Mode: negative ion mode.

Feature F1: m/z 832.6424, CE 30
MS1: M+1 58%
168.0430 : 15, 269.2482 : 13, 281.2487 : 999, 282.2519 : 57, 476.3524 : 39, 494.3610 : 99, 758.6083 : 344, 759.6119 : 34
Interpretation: Ion C46H91NO9P-, likely [M+CH3COO]- of C44H88NO7P; structure open. Retention time: 982 s.
Peak assignments: 758.6083 = C43H85NO7P- | 494.3610 = C25H53NO6P- | 281.2487 = C18H33O2-

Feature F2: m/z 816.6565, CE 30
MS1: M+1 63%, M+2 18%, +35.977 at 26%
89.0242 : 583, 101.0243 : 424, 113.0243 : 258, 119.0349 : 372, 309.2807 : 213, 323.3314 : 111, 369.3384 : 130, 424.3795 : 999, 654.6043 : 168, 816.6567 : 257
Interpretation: Lipid HexCer 40:0;O4 (C46H91NO10, [M-H]-); chains and positions are not fixed. Retention time: 979 s.
Peak assignments: 816.6567 = precursor | 654.6043 = C40H80NO5- | 424.3795 = C26H50NO3- | 369.3384 = C23H45O3- | 323.3314 = C22H43O- | 309.2807 = C20H37O2- | 119.0349 = C4H7O4- | 113.0243 = C5H5O3- | 101.0243 = C4H5O3- | 89.0242 = C3H5O3-

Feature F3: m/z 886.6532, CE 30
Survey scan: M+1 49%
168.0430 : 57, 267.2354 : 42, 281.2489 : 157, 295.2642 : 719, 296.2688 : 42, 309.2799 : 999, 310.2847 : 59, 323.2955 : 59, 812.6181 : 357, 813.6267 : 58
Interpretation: [M+CH3COO]- of PC 19:1_20:1, C47H90NO8P (rule-based lipid annotation). Double-bond positions are not determined. Retention time: 979 s.
Peak assignments: 812.6181 = C46H87NO8P- | 323.2955 = C21H39O2- | 309.2799 = C20H37O2- | 295.2642 = C19H35O2- | 281.2489 = C18H33O2- | 168.0430 = C4H11NO4P-

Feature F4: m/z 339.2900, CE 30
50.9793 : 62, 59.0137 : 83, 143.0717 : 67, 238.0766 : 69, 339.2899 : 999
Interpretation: Ion formula C21H39O3-; adduct and structure open. Retention time: 982 s.
Peak assignments: 339.2899 = precursor | 143.0717 = C7H11O3- | 59.0137 = C2H3O2-

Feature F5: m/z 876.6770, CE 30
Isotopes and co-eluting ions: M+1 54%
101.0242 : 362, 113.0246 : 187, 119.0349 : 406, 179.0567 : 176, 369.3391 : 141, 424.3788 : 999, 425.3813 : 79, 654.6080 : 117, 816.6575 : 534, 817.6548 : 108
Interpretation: Ion C48H94NO12-, likely [M+CH3COO]- of C46H91NO10; structure open. Retention time: 977 s.
Peak assignments: 816.6575 = C46H90NO10- | 424.3788 = C26H50NO3- | 369.3391 = C26H43N-• | 179.0567 = C6H11O6- | 119.0349 = C4H7O4- | 113.0246 = C5H5O3- | 101.0242 = C4H5O3-

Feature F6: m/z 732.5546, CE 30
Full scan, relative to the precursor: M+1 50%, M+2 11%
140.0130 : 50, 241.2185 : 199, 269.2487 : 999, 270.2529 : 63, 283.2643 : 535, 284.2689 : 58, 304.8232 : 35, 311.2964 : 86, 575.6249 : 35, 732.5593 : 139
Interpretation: Level 3: PE 17:0_18:0 | C40H80NO8P | [M-H]-. The spectrum gives chain length, not branching or attachment site. Retention time: 982 s.
Peak assignments: 732.5593 = precursor | 311.2964 = C20H39O2- | 283.2643 = C18H35O2- | 269.2487 = C17H33O2-

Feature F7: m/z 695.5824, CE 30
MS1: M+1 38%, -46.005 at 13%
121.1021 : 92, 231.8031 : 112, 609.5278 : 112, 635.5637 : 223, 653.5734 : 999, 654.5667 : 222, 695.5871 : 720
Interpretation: Ion formula C42H79O7-; adduct and structure open. Retention time: 984 s.
Peak assignments: 695.5871 = precursor | 653.5734 = C40H77O6- | 635.5637 = C40H75O5- | 121.1021 = C9H13-

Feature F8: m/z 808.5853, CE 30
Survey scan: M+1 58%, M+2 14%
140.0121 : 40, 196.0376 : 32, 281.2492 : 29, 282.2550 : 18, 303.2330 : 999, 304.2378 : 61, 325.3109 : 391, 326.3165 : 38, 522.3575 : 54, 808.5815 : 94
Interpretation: Lipid: PE 20:4_21:0 (C46H84NO8P, [M-H]-). Chain lengths come from the fragments; sn-positions and double-bond positions are open. Retention time: 982 s.
Peak assignments: 808.5815 = precursor | 522.3575 = C26H53NO7P- | 325.3109 = C21H41O2- | 303.2330 = C20H31O2- | 140.0121 = C2H7NO4P-

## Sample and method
Sample origin: Caenorhabditis elegans
Acquired on: Thermo Orbitrap ID-X Tribrid
Genotype: wild type
Medium: NGM plates with OP50, 51 mM NaCl
Material: whole worms (day 1 adults)
Method: negative mode lipidomics, C18
Time: day 1 adult
Sample: sample source: C.Elegans tissue
Title: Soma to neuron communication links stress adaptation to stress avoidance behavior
